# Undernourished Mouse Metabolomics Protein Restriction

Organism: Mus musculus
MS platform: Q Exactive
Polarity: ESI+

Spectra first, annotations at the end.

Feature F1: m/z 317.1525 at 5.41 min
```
[81.0706, 109] C6H9+
[201.1409, 131] C13H17N2+
[229.1355, 999] C14H17N2O+ loss of C3H4O3
[255.1517, 113] C16H19N2O+ loss of CH2O3
[257.1305, 732] C15H17N2O2+ loss of C2H4O2
[271.1468, 382] C16H19N2O2+ loss of CH2O2
[285.1249, 370] C16H17N2O3+ loss of CH4O
[289.1573, 405] C16H21N2O3+ loss of CO
[299.1421, 370] C17H19N2O3+ loss of H2O
[317.1515, 346] precursor
```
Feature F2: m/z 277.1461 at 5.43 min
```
[93.0707, 271] C7H9+
[165.0926, 339] C10H13O2+
[189.0929, 363] C12H13O2+ loss of C4H8O2
[203.1079, 159] C13H15O2+ loss of C3H6O2
[215.1089, 264] C14H15O2+ loss of C2H6O2
[217.1244, 241] C14H17O2+ loss of C2H4O2
[231.1400, 999] C15H19O2+ loss of CH2O2
[241.1242, 271] C16H17O2+ loss of 2 H2O
[259.1350, 931] C16H19O3+ loss of H2O
[277.1462, 409] precursor
```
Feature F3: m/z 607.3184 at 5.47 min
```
[124.0770, 169] C7H10NO+
[166.0880, 188] C9H12NO2+
[179.0359, 138]
[180.1036, 999] C10H14NO2+
[303.1735, 439] C17H23N2O3+
[346.1947, 288] C22H24N3O+
[464.2223, 216]
[465.2274, 133] C28H33O6+
[482.2273, 143]
[589.3077, 387] C33H41N4O6+ loss of H2O
```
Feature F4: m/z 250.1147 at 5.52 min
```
[69.0706, 219] C5H9+
[134.0475, 177] C5H4N5+
[152.0583, 24]
[165.0245, 85] C6H5N4S+ loss of C5H11N
[182.0513, 999] C6H8N5S+ loss of C5H8
[194.0513, 145] C7H8N5S+ loss of C4H8
[250.1143, 679] precursor
```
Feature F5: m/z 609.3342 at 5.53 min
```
[106.0662, 98] C7H8N+
[108.0818, 336] C7H10N+
[126.0925, 67] C7H12NO+
[148.0771, 459] C9H10NO+
[150.0928, 324] C9H12NO+
[166.0879, 999] C9H12NO2+
[168.1036, 523] C9H14NO2+
[180.1037, 264] C10H14NO2+
[291.1730, 353] C16H23N2O3+
[293.1886, 428] C16H25N2O3+
```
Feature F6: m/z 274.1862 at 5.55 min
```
[67.0551, 304] C5H7+
[81.0708, 838] C6H9+
[93.0708, 168] C7H9+
[95.0866, 804] C7H11+
[119.0869, 274] C9H11+
[135.1183, 199] C10H15+
[137.1340, 999] C10H17+
[161.1337, 404] C12H17+
[179.1449, 488] C12H19O+ loss of C2H9NOS
[257.1597, 451] C14H25O2S+ loss of NH3
```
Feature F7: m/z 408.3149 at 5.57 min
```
[81.0707, 149] C6H9+
[93.0709, 108] C7H9+
[95.0864, 148] C7H11+
[105.0710, 125] C8H9+
[107.0865, 123] C8H11+
[119.0867, 101] C9H11+
[145.1024, 111] C11H13+
[159.1184, 99] C12H15+
[355.2662, 999] C24H35O2+ loss of 2 H2O + NH3
[373.2771, 436] C24H37O3+ loss of H2O + NH3
```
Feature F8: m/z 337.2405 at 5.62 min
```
[67.0549, 595] C5H7+
[79.0552, 447] C6H7+
[81.0707, 522] C6H9+
[87.0449, 480] C4H7O2+
[91.0550, 404] C7H7+
[105.0709, 451] C8H9+
[119.0864, 345] C9H11+
[131.0871, 336] C10H11+
[301.2187, 999] C20H29O2+ loss of 2 H2O
[319.2281, 488] C20H31O3+ loss of H2O
```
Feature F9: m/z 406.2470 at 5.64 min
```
[55.0550, 297] C4H7+
[67.0550, 289] C5H7+
[83.0861, 215] C6H11+
[97.1022, 516] C7H13+
[107.0864, 158] C8H11+
[109.1024, 346] C8H13+
[125.0973, 477] C8H13O+
[155.1081, 290] C9H15O2+
[173.1189, 674] C9H17O3+
[189.1138, 999] C9H17O4+
```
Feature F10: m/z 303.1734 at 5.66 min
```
[124.0770, 129] C7H10NO+
[148.0770, 86] C9H10NO+
[166.0879, 104] C9H12NO2+
[180.1036, 200] C10H14NO2+
[215.1197, 112] C13H15N2O+ loss of C4H8O2
[215.1548, 49] C14H19N2+ loss of C3H4O3
[228.1281, 59]
[230.1434, 73]
[243.1514, 767] C15H19N2O+ loss of C2H4O2
[303.1729, 999] precursor
```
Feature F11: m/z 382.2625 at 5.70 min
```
[60.0816, 290] C3H10N+
[67.0550, 127] C5H7+
[81.0706, 143] C6H9+
[85.0292, 950] C4H5O2+
[91.0551, 112] C7H7+
[93.0707, 111] C7H9+
[95.0864, 130] C7H11+
[119.0867, 110] C9H11+
[232.1200, 549] C10H18NO5+
[382.2620, 999] precursor
```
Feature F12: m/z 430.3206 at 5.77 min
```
[60.0816, 144] C3H10N+
[81.0706, 54] C6H9+
[83.0863, 34]
[85.0292, 999] C4H5O2+
[95.0864, 55] C7H11+
[109.1024, 36]
[121.1026, 32]
[144.1034, 42] C7H14NO2+
[287.2243, 75] C16H31O4+
[430.3200, 818] precursor
```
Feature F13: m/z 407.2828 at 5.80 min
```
[67.0550, 171]
[81.0707, 236] C6H9+
[145.1028, 216] C11H13+
[197.1345, 192] C15H17+
[243.1402, 308]
[307.2453, 237] C23H31+
[335.2396, 206] C24H31O+ loss of H8O4
[353.2505, 999] C24H33O2+ loss of 3 H2O
[371.2615, 401] C24H35O3+ loss of 2 H2O
[389.2721, 287] C24H37O4+ loss of H2O
```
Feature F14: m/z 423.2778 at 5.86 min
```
[81.0707, 217] C6H9+
[93.0708, 330] C7H9+
[95.0865, 310] C7H11+
[105.0709, 225] C8H9+
[107.0866, 199] C8H11+
[119.0867, 159] C9H11+
[145.1027, 202] C11H13+
[341.2503, 188] C23H33O2+ loss of CH6O4
[405.2672, 999] C24H37O5+ loss of H2O
[423.2788, 175] precursor
```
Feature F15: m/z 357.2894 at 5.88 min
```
[57.0706, 84] C4H9+
[70.0659, 400] C4H8N+
[95.0863, 68] C7H11+
[112.0880, 117] C5H10N3+
[115.0877, 87] C5H11N2O+
[116.0717, 180] C5H10NO2+
[158.0939, 226] C6H12N3O2+
[175.1208, 128] C6H15N4O2+
[298.2401, 74] C17H32NO3+ loss of CH5N3
[357.2891, 999] precursor
```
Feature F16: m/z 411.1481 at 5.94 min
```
[79.0550, 57] C6H7+
[107.0502, 999] C7H7O+
[141.0562, 66] C7H9O3+
[153.0560, 82] C8H9O3+
[167.0355, 56] C8H7O4+
[179.0356, 126] C9H7O4+
[181.0514, 65] C9H9O4+
[193.0516, 209] C10H9O4+
[287.0939, 184] C16H15O5+
[299.0944, 221] C17H15O5+
```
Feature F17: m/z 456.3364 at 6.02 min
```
[60.0816, 225] C3H10N+
[67.0550, 97] C5H7+
[69.0706, 98] C5H9+
[79.0549, 88] C6H7+
[81.0707, 159] C6H9+
[85.0292, 951] C4H5O2+
[93.0708, 119] C7H9+
[95.0865, 98] C7H11+
[121.1024, 120] C9H13+
[456.3356, 999] precursor
```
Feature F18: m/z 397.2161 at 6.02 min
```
[55.0550, 108] C4H7+
[83.0863, 115] C6H11+
[126.0926, 75] C7H12NO+
[150.0924, 25]
[196.1139, 36]
[198.0933, 33]
[212.1090, 66] C14H14NO+
[254.1197, 29]
[272.1305, 999] C16H18NO3+
[397.2152, 131] precursor
```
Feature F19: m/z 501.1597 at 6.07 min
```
[107.0502, 999] C7H7O+
[109.0294, 100] C6H5O2+
[151.0402, 98] C8H7O3+
[165.0199, 151] C8H5O4+
[177.0197, 173] C9H5O4+
[195.0307, 252] C9H7O5+
[271.0629, 78] C15H11O5+
[313.0734, 187] C17H13O6+
[395.1159, 237] C22H19O7+
[407.1160, 308] C23H19O7+ loss of C6H6O
```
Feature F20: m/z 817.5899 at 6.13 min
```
[95.0865, 103] C7H11+
[107.0868, 89] C8H11+
[119.0867, 89] C9H11+
[133.1024, 85] C10H13+
[145.1025, 108] C11H13+
[159.1184, 84] C12H15+
[199.1501, 92] C15H19+
[213.1658, 87] C16H21+
[355.2661, 999] C24H35O2+
[373.2766, 716] C24H37O3+
```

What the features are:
F1 (317.1525): Likely formula C17H20N2O4 ([M+H]+, ion C17H21N2O4+). Likely class: Tetrapyrroles and derivatives.
Candidates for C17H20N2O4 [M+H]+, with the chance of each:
CCC1=C(C)C(=O)NC1=Cc1[nH]c(C=O)c(CCC(=O)O)c1C (in silico): 11%
CCC1=C(C)C(=Cc2[nH]c(C=O)c(CCC(=O)O)c2C)NC1=O (in silico): 5%
other: 84%
F2 (277.1461): The ion is C16H21O4+.
Candidates, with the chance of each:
CC1=C(C)C(=O)C(CCC2(C)CCC(=O)O2)=C(C)C1=O as [M+H]+: 11%
CC(=CCC1=C(C)C(=O)C(C)=C(C)C1=O)CCC(=O)O as [M+H]+: 7%
Tocopheronic acid, CC1=C(C)C(=O)C(CCC(C)(O)CCC(=O)O)=C(C)C1=O as [M+H-H2O]+: 6%
other: 76%
F3 (607.3184): Likely formula C33H42N4O7 ([M+H]+, ion C33H43N4O7+). Likely class: Tetrapyrroles and derivatives.
F4 (250.1147): Likely formula C11H15N5S ([M+H]+, ion C11H16N5S+). Likely class: Imidazopyrimidines.
Candidates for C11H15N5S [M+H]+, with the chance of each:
N-(3-methylbut-2-enyl)-2-methylsulfanyl-7H-purin-6-amine, CSc1nc(NCC=C(C)C)c2[nH]cnc2n1: 34%
other: 66%
F5 (609.3342): The ion is C33H45N4O7+. Likely class: Tetrapyrroles and derivatives.
F6 (274.1862): The ion is C14H28NO2S+.
F7 (408.3149): The ion is C24H42NO4+. Likely class: Steroids and steroid derivatives.
Candidates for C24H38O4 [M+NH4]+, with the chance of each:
Apocholic acid, CC(CCC(=O)O)C1CCC2=C3CCC4CC(O)CCC4(C)C3CC(O)C21C: 37%
7alpha-hydroxy-3-oxo-5beta-cholan-24-oate, CC(CCC(=O)O)C1CCC2C3C(O)CC4CC(=O)CCC4(C)C3CCC12C: 7%
other: 56%
F8 (337.2405): The ion is C20H33O4+.
Candidates, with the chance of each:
dinoprost, CCCCCC(O)C=CC1C(O)CC(O)C1CC=CCCCC(=O)O as [M+H-H2O]+: 30%
PGB1, CCCCCC(O)C=CC1=C(CCCCCCC(=O)O)C(=O)CC1 as [M+H]+: 26%
Prostaglandin F2-alpha 1,11-lactone, CCCCCC(O)C=CC1C2CC(O)C1CC=CCCCC(=O)O2 as [M+H]+: 4%
other: 40%
F9 (406.2470): Likely formula C19H32O8 ([M+NH4]+, ion C19H36NO8+). Likely class: Fatty Acyls.
Candidates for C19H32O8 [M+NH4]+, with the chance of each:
9-(8-carboxyoctanoyloxymethoxy)-9-oxononanoic acid, O=C(O)CCCCCCCC(=O)OCOC(=O)CCCCCCCC(=O)O: 20%
O=C(O)CCCCCCCC(=O)OC(CCCCCCCC(=O)O)C(=O)O (in silico): 3%
other: 77%
F10 (303.1734): The ion is C17H23N2O3+.
F11 (382.2625): [M+H]+ of CAR 14:3;O, C21H35NO5 (rule-based lipid annotation).
F12 (430.3206): Fragments are those of a acylcarnitine. Mass fits CAR 16:1;O2, C23H43NO6, as [M+H]+.
F13 (407.2828): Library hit: 3-alpha-7-beta-12-keto; C24H38O5; [M+H]+; CC(CCC(=O)O)C1CCC2C3C(O)CC4CC(O)CCC4(C)C3CC(=O)C12C.
F14 (423.2778): The ion is C24H39O6+.
F15 (357.2894): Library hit: Arg-C12:0; C18H36N4O3; [M+H]+; CCCCCCCCCCCC(=O)NC(CCCN=C(N)N)C(=O)O. Chain isomers are possible.
F16 (411.1481): Likely formula C23H22O7 ([M+H]+, ion C23H23O7+). Likely class: Diarylheptanoids.
F17 (456.3364): [M+H]+ of CAR 18:2;O2, C25H45NO6 (rule-based lipid annotation). The places of the oxygens and of any double bond are not determined.
F18 (397.2161): The ion is C23H29N2O4+.
F19 (501.1597): Likely formula C29H24O8 ([M+H]+, ion C29H25O8+).
Candidates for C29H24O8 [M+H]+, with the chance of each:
gericudranin D, O=C1c2c(O)c(Cc3ccc(O)cc3)c(O)c(Cc3ccc(O)cc3)c2OC(c2ccc(O)cc2)C1O: 13%
other: 87%
F20 (817.5899): The ion is C48H81O10+.
Candidates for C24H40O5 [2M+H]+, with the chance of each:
cholic acid, CC(CCC(=O)O)C1CCC2C3C(O)CC4CC(O)CCC4(C)C3CC(O)C12C: 30%
other: 70%
